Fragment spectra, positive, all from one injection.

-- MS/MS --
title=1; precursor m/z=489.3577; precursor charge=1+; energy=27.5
55.0551 ... 109 C4H7+,
57.0344 ... 31 C3H5O+,
67.0551 ... 581 C5H7+,
69.0707 ... 88 C5H9+,
79.0550 ... 206 C6H7+,
81.0706 ... 272 C6H9+,
83.0863 ... 63 C6H11+,
91.0549 ... 165 C7H7+,
93.0705 ... 238 C7H9+,
95.0861 ... 206 C7H11+,
97.1017 ... 28 C7H13+,
105.0704 ... 157 C8H9+,
107.0860 ... 122 C8H11+,
109.1016 ... 352 C8H13+,
117.0703 ... 50 C9H9+,
119.0859 ... 177 C9H11+,
121.1015 ... 121 C9H13+,
131.0858 ... 102 C10H11+,
133.1015 ... 97 C10H13+,
135.1170 ... 72 C10H15+,
143.0856 ... 29 C11H11+,
145.1014 ... 100 C11H13+,
147.1168 ... 67 C11H15+,
149.1327 ... 36 C11H17+,
157.1014 ... 36 C12H13+,
159.1171 ... 72 C12H15+,
161.1327 ... 44 C12H17+,
171.1169 ... 35 C13H15+,
173.1176 ... 94 C9H17O3+,
173.1330 ... 58 C13H17+,
185.1325 ... 29 C14H17+,
261.2212 ... 41 C18H29O+,
379.3000 ... 49 C27H39O+,
397.3106 ... 83 C27H41O2+ (loss of C3H8O3),
471.3488 ... 79 C30H47O4+ (loss of H2O),
489.3581 ... 1000 precursor
Result: The ion is C30H49O5+.

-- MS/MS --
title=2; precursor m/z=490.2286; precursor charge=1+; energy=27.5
55.0552 ... 139 C4H7+,
69.0343 ... 15,
69.0710 ... 15,
73.0657 ... 70 C4H9O+,
81.0344 ... 10,
81.0707 ... 12,
85.0291 ... 32,
97.0291 ... 17,
109.1022 ... 10,
121.0289 ... 27,
123.0805 ... 12,
129.0704 ... 11,
131.0856 ... 18,
145.0499 ... 10,
149.0236 ... 1000 C8H5O3+,
152.0711 ... 15,
161.0600 ... 30,
175.0756 ... 122 C11H11O2+,
177.0554 ... 10,
189.1277 ... 11,
203.0705 ... 135 C12H11O3+,
207.1368 ... 11,
221.0813 ... 72 C12H13O4+,
275.1281 ... 72,
293.1384 ... 481 C16H21O5+
Result: C22H36NO11+; most likely C22H32O11 as [M+NH4]+. No structure assigned.

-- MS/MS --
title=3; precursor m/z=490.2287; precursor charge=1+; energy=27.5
53.0394 ... 17,
69.0341 ... 18,
81.0340 ... 20,
81.0706 ... 42 C6H9+,
85.0292 ... 200 C4H5O2+,
87.0081 ... 21,
91.0551 ... 38,
95.0499 ... 19,
97.0291 ... 40 C5H5O2+,
105.0186 ... 35,
105.0704 ... 79 C8H9+,
107.0859 ... 43 C8H11+,
109.0288 ... 26,
109.1015 ... 28,
119.0859 ... 106 C9H11+,
121.1018 ... 38,
123.1173 ... 137 C9H15+,
127.0394 ... 43 C6H7O3+,
130.0771 ... 19,
131.0859 ... 35,
133.0647 ... 21,
135.0805 ... 27,
143.0851 ... 26,
145.1012 ... 142 C11H13+,
147.0808 ... 43 C10H11O+,
147.1171 ... 200 C11H15+,
149.0963 ... 28,
156.0936 ... 60,
159.0817 ... 18,
161.1322 ... 23,
171.1173 ... 88 C13H15+,
177.0550 ... 24,
189.1276 ... 1000 C13H17O+,
207.1381 ... 372 C13H19O2+,
225.1486 ... 69 C13H21O3+,
352.7509 ... 17
Result: C22H36NO11+; most likely C22H32O11 as [M+NH4]+. No structure assigned.

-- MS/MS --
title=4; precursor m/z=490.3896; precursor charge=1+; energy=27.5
67.0551 ... 244 C5H7+,
69.0707 ... 147 C5H9+,
79.0549 ... 156 C6H7+,
81.0706 ... 445 C6H9+,
83.0861 ... 122 C6H11+,
93.0705 ... 274 C7H9+,
95.0861 ... 567 C7H11+,
105.0702 ... 185 C8H9+,
107.0860 ... 449 C8H11+,
109.1017 ... 510 C8H13+,
119.0857 ... 232 C9H11+,
121.1015 ... 329 C9H13+,
123.1174 ... 258 C9H15+,
131.0853 ... 87 C10H11+,
133.1013 ... 233 C10H13+,
135.1170 ... 133 C10H15+,
145.1015 ... 129 C11H13+,
147.1170 ... 193 C11H15+,
149.1325 ... 137 C11H17+,
159.1169 ... 153 C12H15+,
161.1328 ... 119 C12H17+,
163.1481 ... 115 C12H19+,
173.1330 ... 83 C13H17+,
175.1482 ... 110 C13H19+,
177.1637 ... 239 C13H21+,
187.1485 ... 147 C14H19+,
189.1642 ... 119 C14H21+,
201.1638 ... 146 C15H21+,
203.1794 ... 112,
213.1631 ... 95,
409.3471 ... 114,
419.3286 ... 92,
427.3560 ... 499,
437.3422 ... 390 C30H45O2+ (loss of 2 H2O + NH3),
455.3531 ... 622 C30H47O3+ (loss of H2O + NH3),
473.3637 ... 1000
Result: Level 3: related to the [M+NH4]+ ion of Alisol B 23-acetate, CC(=O)OC(CC(C)C1=C2CC(O)C3C4(C)CCC(=O)C(C)(C)C4CCC3(C)C2(C)CC1)C1OC1(C)C, with -C2H2O (-42.0106 Da). So [M+NH4]+ of C30H48O4. The scaffold is a hypothesis.

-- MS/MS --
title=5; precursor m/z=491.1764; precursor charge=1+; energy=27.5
69.0342 ... 21,
70.0494 ... 19,
81.0343 ... 34,
85.0289 ... 16,
89.0392 ... 49 C7H5+,
89.0601 ... 20,
99.0447 ... 10,
109.0286 ... 11,
117.0339 ... 174 C8H5O+,
127.0393 ... 10,
134.0360 ... 11,
145.0285 ... 438 C9H5O2+,
149.0598 ... 59 C9H9O2+,
177.0548 ... 1000 C10H9O3+,
195.0654 ... 11,
312.2094 ... 10,
321.0961 ... 25,
339.1080 ... 61 C16H19O8+
Result: The ion is C21H31O13+.

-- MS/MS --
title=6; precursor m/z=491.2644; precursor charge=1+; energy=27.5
55.0188 ... 181 C3H3O+,
55.0552 ... 371 C4H7+,
57.0344 ... 89 C3H5O+,
67.0551 ... 311 C5H7+,
69.0707 ... 110 C5H9+,
71.0499 ... 85 C4H7O+,
79.0550 ... 460 C6H7+,
81.0342 ... 262 C5H5O+,
81.0706 ... 362 C6H9+,
83.0135 ... 150 C4H3O2+,
83.0499 ... 273 C5H7O+,
83.0863 ... 195 C6H11+,
91.0549 ... 369 C7H7+,
93.0705 ... 536 C7H9+,
95.0497 ... 153 C6H7O+,
95.0861 ... 194 C7H11+,
97.0653 ... 139 C6H9O+,
105.0703 ... 217 C8H9+,
107.0496 ... 188 C7H7O+,
107.0860 ... 261 C8H11+,
109.0652 ... 153 C7H9O+,
117.0703 ... 181 C9H9+,
119.0859 ... 205 C9H11+,
121.0653 ... 95 C8H9O+,
121.1015 ... 172 C9H13+,
123.0808 ... 151 C8H11O+,
131.0858 ... 82 C10H11+,
135.1170 ... 284 C10H15+,
145.1013 ... 300 C11H13+,
153.1276 ... 120 C10H17O+,
163.1119 ... 617 C11H15O+,
181.1225 ... 115 C11H17O2+,
191.1068 ... 93 C12H15O2+,
209.1173 ... 227 C12H17O3+,
227.1277 ... 143 C12H19O4+,
491.2635 ... 1000 precursor
Result: Level 4: C27H38O8 | [M+H]+.

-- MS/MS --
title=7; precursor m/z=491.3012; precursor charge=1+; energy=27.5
55.0552 ... 67 C4H7+,
57.0345 ... 27,
65.0394 ... 14,
67.0551 ... 85 C5H7+,
69.0708 ... 85 C5H9+,
79.0550 ... 44 C6H7+,
81.0707 ... 111 C6H9+,
83.0863 ... 53 C6H11+,
85.0655 ... 12,
91.0549 ... 97 C7H7+,
93.0707 ... 55 C7H9+,
95.0862 ... 91 C7H11+,
97.0654 ... 37,
97.1018 ... 36,
105.0703 ... 25,
107.0861 ... 31,
109.1018 ... 41 C8H13+,
111.1174 ... 17,
119.0496 ... 188 C8H7O+,
119.0860 ... 25,
121.1015 ... 41 C9H13+,
123.1171 ... 15,
133.1014 ... 16,
135.1170 ... 29,
137.0964 ... 14,
137.1329 ... 12,
147.0444 ... 1000 C9H7O2+,
147.1173 ... 21,
165.0552 ... 117 C9H9O3+,
165.0912 ... 32,
217.1959 ... 35,
235.2061 ... 31,
309.2433 ... 26,
327.2534 ... 174 C19H35O4+,
473.2901 ... 18,
491.3000 ... 23 precursor
Result: The ion is C28H43O7+.

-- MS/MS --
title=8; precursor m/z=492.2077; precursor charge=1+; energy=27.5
69.0344 ... 54 C4H5O+,
79.0547 ... 27,
81.0342 ... 33,
81.0705 ... 33,
85.0290 ... 55 C4H5O2+,
87.0448 ... 64 C4H7O2+,
89.0392 ... 27,
93.0705 ... 54 C7H9+,
97.0290 ... 58 C5H5O2+,
105.0706 ... 50 C8H9+,
107.0860 ... 37,
109.0650 ... 24,
115.0394 ... 24,
117.0339 ... 131 C8H5O+,
119.0859 ... 81 C9H11+,
121.1018 ... 84 C9H13+,
133.1013 ... 29,
145.0286 ... 413 C9H5O2+,
145.1015 ... 88 C11H13+,
147.1170 ... 81 C11H15+,
149.0235 ... 126 C8H5O3+,
149.0598 ... 52 C9H9O2+,
151.1120 ... 41 C10H15O+,
163.0395 ... 99 C9H7O3+,
163.1119 ... 553 C11H15O+,
173.1328 ... 31,
177.0549 ... 1000 C10H9O3+,
181.0497 ... 78 C9H9O4+,
191.1438 ... 50 C13H19O+,
195.0653 ... 24,
209.1535 ... 36,
227.1647 ... 53 C13H23O3+,
317.1454 ... 30,
321.0969 ... 33,
331.0806 ... 27,
339.1081 ... 92
Result: C21H34NO12+; most likely C21H30O12 as [M+NH4]+. No structure assigned.

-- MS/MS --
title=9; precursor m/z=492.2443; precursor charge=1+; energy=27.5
55.0551 ... 124 C4H7+,
69.0343 ... 53 C4H5O+,
81.0343 ... 32,
81.0707 ... 57 C6H9+,
83.0499 ... 123 C5H7O+,
83.0862 ... 122 C6H11+,
85.0291 ... 98 C4H5O2+,
86.0972 ... 43,
87.0084 ... 43 C3H3O3+,
93.0704 ... 34,
95.0498 ... 57 C6H7O+,
95.0861 ... 35,
97.0291 ... 40 C5H5O2+,
97.0653 ... 34,
105.0188 ... 50 C3H5O4+,
105.0705 ... 32,
107.0859 ... 74 C8H11+,
109.0651 ... 51 C7H9O+,
109.1016 ... 95 C8H13+,
121.1014 ... 61 C9H13+,
123.1172 ... 39,
125.0962 ... 33,
127.0392 ... 60 C6H7O3+,
133.1015 ... 110 C10H13+,
135.0805 ... 36,
147.1168 ... 37,
149.1325 ... 40 C11H17+,
151.1120 ... 191 C10H15O+,
153.0910 ... 36,
167.1433 ... 225 C11H19O+,
173.1330 ... 51 C13H17+,
191.1433 ... 66 C13H19O+,
209.1538 ... 1000 C13H21O2+,
227.1644 ... 147 C13H23O3+,
316.0583 ... 34,
331.0815 ... 104
Result: C22H38NO11+; most likely C22H34O11 as [M+NH4]+. No structure assigned.

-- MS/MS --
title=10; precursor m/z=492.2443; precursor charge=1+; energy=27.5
55.0551 ... 59 C4H7+,
69.0343 ... 107 C4H5O+,
81.0342 ... 103 C5H5O+,
81.0706 ... 90 C6H9+,
85.0291 ... 254 C4H5O2+,
85.0655 ... 81 C5H9O+,
87.0083 ... 82 C3H3O3+,
93.0705 ... 79 C7H9+,
95.0497 ... 482 C6H7O+,
95.0860 ... 66 C7H11+,
97.0290 ... 78 C5H5O2+,
99.0445 ... 233 C5H7O2+,
105.0188 ... 104 C3H5O4+,
105.0704 ... 193 C8H9+,
107.0860 ... 103 C8H11+,
109.0287 ... 78 C6H5O2+,
109.0654 ... 59 C7H9O+,
119.0858 ... 237 C9H11+,
121.1016 ... 152 C9H13+,
127.0392 ... 150 C6H7O3+,
131.0858 ... 80 C10H11+,
133.1014 ... 397 C10H13+,
145.0284 ... 94 C9H5O2+,
145.0495 ... 62 C6H9O4+,
145.1008 ... 66 C11H13+,
147.1169 ... 71 C11H15+,
151.1117 ... 77 C10H15O+,
153.0912 ... 121 C9H13O2+,
154.0864 ... 470 C8H12NO2+,
161.1325 ... 278 C12H17+,
173.1327 ... 312 C13H17+,
177.0547 ... 217 C10H9O3+,
179.1433 ... 98 C12H19O+,
191.1433 ... 285 C13H19O+,
209.1538 ... 954 C13H21O2+,
227.1643 ... 1000 C13H23O3+
Result: The ion is C22H38NO11+.

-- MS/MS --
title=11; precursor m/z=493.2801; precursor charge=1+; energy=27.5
55.0188 ... 103 C3H3O+,
55.0552 ... 224 C4H7+,
57.0345 ... 119 C3H5O+,
67.0551 ... 249 C5H7+,
69.0707 ... 89 C5H9+,
71.0500 ... 73 C4H7O+,
79.0550 ... 345 C6H7+,
81.0343 ... 497 C5H5O+,
81.0707 ... 306 C6H9+,
83.0499 ... 170 C5H7O+,
83.0863 ... 243 C6H11+,
85.0291 ... 209 C4H5O2+,
91.0549 ... 332 C7H7+,
93.0705 ... 379 C7H9+,
95.0498 ... 238 C6H7O+,
95.0862 ... 143 C7H11+,
105.0704 ... 227 C8H9+,
107.0496 ... 104 C7H7O+,
107.0861 ... 187 C8H11+,
109.0652 ... 80 C7H9O+,
111.0809 ... 98 C7H11O+,
119.0860 ... 189 C9H11+,
121.1017 ... 112 C9H13+,
123.0807 ... 94 C8H11O+,
129.0700 ... 79 C10H9+,
131.0859 ... 102 C10H11+,
133.1016 ... 89 C10H13+,
135.1173 ... 120 C10H15+,
145.1012 ... 146 C11H13+,
157.1014 ... 110 C12H13+,
163.1122 ... 202 C11H15O+,
175.1121 ... 90 C12H15O+,
193.1227 ... 384 C12H17O2+,
209.1175 ... 85 C12H17O3+,
211.1331 ... 508 C12H19O3+,
493.2814 ... 1000 precursor
Result: Tentative composition C27H41O8+.

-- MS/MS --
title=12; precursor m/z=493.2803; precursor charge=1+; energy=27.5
55.0552 ... 365 C4H7+,
57.0345 ... 218 C3H5O+,
67.0551 ... 642 C5H7+,
69.0708 ... 172 C5H9+,
79.0550 ... 775 C6H7+,
81.0343 ... 512 C5H5O+,
81.0706 ... 717 C6H9+,
83.0498 ... 432 C5H7O+,
83.0863 ... 222 C6H11+,
91.0549 ... 972 C7H7+,
93.0706 ... 745 C7H9+,
95.0498 ... 285 C6H7O+,
95.0861 ... 307 C7H11+,
105.0704 ... 623 C8H9+,
107.0498 ... 261 C7H7O+,
107.0860 ... 279 C8H11+,
109.0653 ... 197 C7H9O+,
117.0701 ... 148 C9H9+,
119.0860 ... 376 C9H11+,
121.1012 ... 209 C9H13+,
129.0699 ... 210 C10H9+,
131.0857 ... 268 C10H11+,
133.1016 ... 441 C10H13+,
135.1172 ... 152 C10H15+,
145.1014 ... 216 C11H13+,
147.1170 ... 274 C11H15+,
157.1012 ... 269 C12H13+,
163.1119 ... 362 C11H15O+,
175.1120 ... 208 C12H15O+,
193.1228 ... 406 C12H17O2+,
209.1175 ... 142 C12H17O3+,
227.1284 ... 197 C12H19O4+,
267.1595 ... 1000 C15H23O4+,
283.1542 ... 632 C15H23O5+,
475.2692 ... 950 C27H39O7+ (loss of H2O),
493.2816 ... 295 precursor
Result: Tentative composition C27H41O8+.

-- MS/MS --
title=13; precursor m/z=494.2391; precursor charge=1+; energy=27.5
69.0344 ... 95 C4H5O+,
69.0708 ... 68 C5H9+,
78.0347 ... 111 C5H4N+,
81.0343 ... 162 C5H5O+,
81.0706 ... 176 C6H9+,
85.0291 ... 97 C4H5O2+,
93.0705 ... 116 C7H9+,
95.0498 ... 145 C6H7O+,
95.0863 ... 90 C7H11+,
105.0705 ... 115 C8H9+,
106.0293 ... 429 C6H4NO+,
107.0860 ... 145 C8H11+,
109.0289 ... 96 C6H5O2+,
109.0653 ... 224 C7H9O+,
109.1017 ... 149 C8H13+,
119.0861 ... 88 C9H11+,
121.1015 ... 130 C9H13+,
124.0397 ... 1000 C6H6NO2+,
127.0393 ... 72 C6H7O3+,
133.1015 ... 307 C10H13+,
135.1171 ... 90 C10H15+,
149.1327 ... 90 C11H17+,
153.0913 ... 69 C9H13O2+,
173.1328 ... 220 C13H17+,
175.1489 ... 81 C13H19+,
191.1433 ... 247 C13H19O+,
193.1594 ... 109 C13H21O+,
209.1536 ... 85 C13H21O2+,
211.1697 ... 111 C13H23O2+,
250.0714 ... 171 C12H12NO5+,
268.0819 ... 539 C12H14NO6+,
286.0924 ... 82 C12H16NO7+,
331.0818 ... 70,
332.0849 ... 215,
476.2277 ... 82 C25H34NO8+ (loss of H2O),
494.2408 ... 91 precursor
Result: The ion is C25H36NO9+.

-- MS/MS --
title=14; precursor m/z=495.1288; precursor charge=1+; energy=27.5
67.0551 ... 42 C5H7+,
79.0549 ... 36,
81.0706 ... 59 C6H9+,
91.0549 ... 39,
93.0708 ... 48 C7H9+,
95.0497 ... 62 C6H7O+,
95.0862 ... 45 C7H11+,
123.0445 ... 125 C7H7O2+,
137.0599 ... 219 C8H9O2+,
168.0056 ... 59,
169.0132 ... 71 C7H5O5+,
183.0291 ... 153 C8H7O5+,
186.0164 ... 43,
221.0595 ... 72 C15H9O2+,
235.0751 ... 36,
237.0549 ... 37,
240.0792 ... 38,
310.0468 ... 122 C17H10O6+•,
316.0578 ... 82,
325.0709 ... 66 C18H13O6+,
331.0827 ... 201 C17H15O7+,
341.0663 ... 123 C18H13O7+,
357.0974 ... 375 C19H17O7+,
360.0618 ... 80,
375.0865 ... 95 C22H15O6+,
383.0749 ... 58,
388.0575 ... 67,
402.0742 ... 44,
403.0818 ... 202 C23H15O7+ (loss of C3H8O3),
405.0601 ... 36,
417.0969 ... 135 C24H17O7+ (loss of C2H6O3),
420.0838 ... 107 C23H16O8+•,
435.1078 ... 351 C24H19O8+ (loss of C2H4O2),
449.1236 ... 517 C25H21O8+ (loss of CH2O2),
477.1185 ... 1000 C26H21O9+ (loss of H2O),
495.1260 ... 56 precursor
Result: The ion is C26H23O10+.

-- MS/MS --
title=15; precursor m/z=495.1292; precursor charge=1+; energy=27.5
81.0705 ... 30,
125.0599 ... 40 C7H9O2+,
144.0573 ... 27,
149.0599 ... 40 C9H9O2+,
151.0392 ... 213 C8H7O3+,
153.0548 ... 115 C8H9O3+,
168.0054 ... 72,
169.0133 ... 69 C7H5O5+,
177.0548 ... 81 C10H9O3+,
183.0292 ... 69 C8H7O5+,
186.0169 ... 30,
195.0651 ... 59 C10H11O4+,
221.0603 ... 38,
235.0761 ... 57 C16H11O2+,
238.0630 ... 43,
240.0787 ... 33,
283.0593 ... 32,
286.0465 ... 82,
301.0703 ... 125 C16H13O6+,
309.0399 ... 88 C17H9O6+,
311.0549 ... 74 C17H11O6+,
312.0630 ... 299 C17H12O6+•,
327.0865 ... 1000 C18H15O6+,
329.0659 ... 51 C17H13O7+,
338.0423 ... 91,
353.0661 ... 240 C19H13O7+,
360.0641 ... 41,
377.0661 ... 50 C21H13O7+,
388.0576 ... 59,
402.0738 ... 51,
403.0815 ... 91 C23H15O7+ (loss of C3H8O3),
405.0607 ... 51 C22H13O8+ (loss of C4H10O2),
417.0970 ... 82 C24H17O7+ (loss of C2H6O3),
420.0841 ... 99,
435.1079 ... 581 C24H19O8+ (loss of C2H4O2),
477.1185 ... 723 C26H21O9+ (loss of H2O)
Result: The ion is C26H23O10+.

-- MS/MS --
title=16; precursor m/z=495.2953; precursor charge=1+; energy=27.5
55.0551 ... 152 C4H7+,
57.0345 ... 56 C3H5O+,
67.0551 ... 385 C5H7+,
69.0707 ... 218 C5H9+,
79.0550 ... 261 C6H7+,
81.0343 ... 73 C5H5O+,
81.0706 ... 1000 C6H9+,
83.0499 ... 92 C5H7O+,
83.0862 ... 109 C6H11+,
85.0291 ... 65 C4H5O2+,
85.0655 ... 70 C5H9O+,
91.0548 ... 328 C7H7+,
93.0705 ... 204 C7H9+,
95.0498 ... 64 C6H7O+,
95.0862 ... 276 C7H11+,
97.0654 ... 91 C6H9O+,
105.0704 ... 456 C8H9+,
107.0860 ... 208 C8H11+,
109.0653 ... 68 C7H9O+,
109.1018 ... 68 C8H13+,
119.0860 ... 378 C9H11+,
121.1015 ... 309 C9H13+,
123.0807 ... 65 C8H11O+,
123.1172 ... 333 C9H15+,
133.1016 ... 67 C10H13+,
145.1013 ... 48 C11H13+,
147.1170 ... 721 C11H15+,
165.1276 ... 346 C11H17O+,
183.1386 ... 50 C11H19O2+,
193.1226 ... 83 C12H17O2+,
211.1334 ... 78 C12H19O3+,
229.1434 ... 82 C12H21O4+,
267.1594 ... 508 C15H23O4+,
285.1707 ... 49 C15H25O5+,
477.2856 ... 135 C27H41O7+ (loss of H2O),
495.2963 ... 526 precursor
Result: The ion is C27H43O8+.

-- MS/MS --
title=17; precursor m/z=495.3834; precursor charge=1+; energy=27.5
55.0551 ... 173 C4H7+,
67.0551 ... 312 C5H7+,
69.0708 ... 248 C5H9+,
71.0136 ... 180 C3H3O2+,
79.0549 ... 210 C6H7+,
81.0706 ... 714 C6H9+,
83.0862 ... 156 C6H11+,
89.0240 ... 280 C3H5O3+,
91.0549 ... 200 C7H7+,
93.0705 ... 367 C7H9+,
95.0861 ... 1000 C7H11+,
105.0704 ... 399 C8H9+,
107.0860 ... 477 C8H11+,
109.1017 ... 638 C8H13+,
119.0858 ... 428 C9H11+,
121.1014 ... 462 C9H13+,
123.1171 ... 290 C9H15+,
133.1015 ... 380 C10H13+,
135.1171 ... 292 C10H15+,
137.1328 ... 234 C10H17+,
145.1015 ... 178 C11H13+,
147.1169 ... 339 C11H15+,
149.1326 ... 212 C11H17+,
161.1325 ... 287 C12H17+,
173.1325 ... 124 C13H17+,
175.1482 ... 130 C13H19+,
177.1640 ... 201 C13H21+,
189.1638 ... 152 C14H21+,
191.1796 ... 256 C14H23+,
201.1638 ... 161 C15H21+,
203.1797 ... 391 C15H23+,
217.1951 ... 247 C16H25+,
229.1951 ... 172 C17H25+,
407.3672 ... 479 C30H47+ (loss of C3H4O3),
481.0903 ... 118,
495.3821 ... 244 precursor
Result: The ion is C33H51O3+.

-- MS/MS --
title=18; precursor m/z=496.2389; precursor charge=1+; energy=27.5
55.0551 ... 42 C4H7+,
57.0344 ... 36,
67.0551 ... 112 C5H7+,
69.0708 ... 59 C5H9+,
71.0499 ... 22,
79.0551 ... 64 C6H7+,
81.0706 ... 407 C6H9+,
83.0499 ... 36,
83.0862 ... 49 C6H11+,
85.0292 ... 31,
85.0653 ... 22,
91.0549 ... 110 C7H7+,
93.0705 ... 52 C7H9+,
95.0134 ... 28,
95.0861 ... 87 C7H11+,
97.0653 ... 37,
99.0808 ... 19,
105.0704 ... 174 C8H9+,
107.0861 ... 59 C8H11+,
109.0651 ... 24,
119.0859 ... 140 C9H11+,
121.1015 ... 116 C9H13+,
123.0809 ... 28,
123.1172 ... 177 C9H15+,
133.1014 ... 24,
141.0185 ... 48 C6H5O4+,
147.1170 ... 423 C11H15+,
157.1013 ... 21,
165.1275 ... 183 C11H17O+,
175.1119 ... 30,
183.1380 ... 21,
193.1222 ... 20,
229.1433 ... 68 C12H21O4+,
267.1593 ... 436 C15H23O4+,
285.1698 ... 1000 C15H25O5+,
461.2007 ... 34
Result: C21H38NO12+; most likely C21H34O12 as [M+NH4]+. No structure assigned.
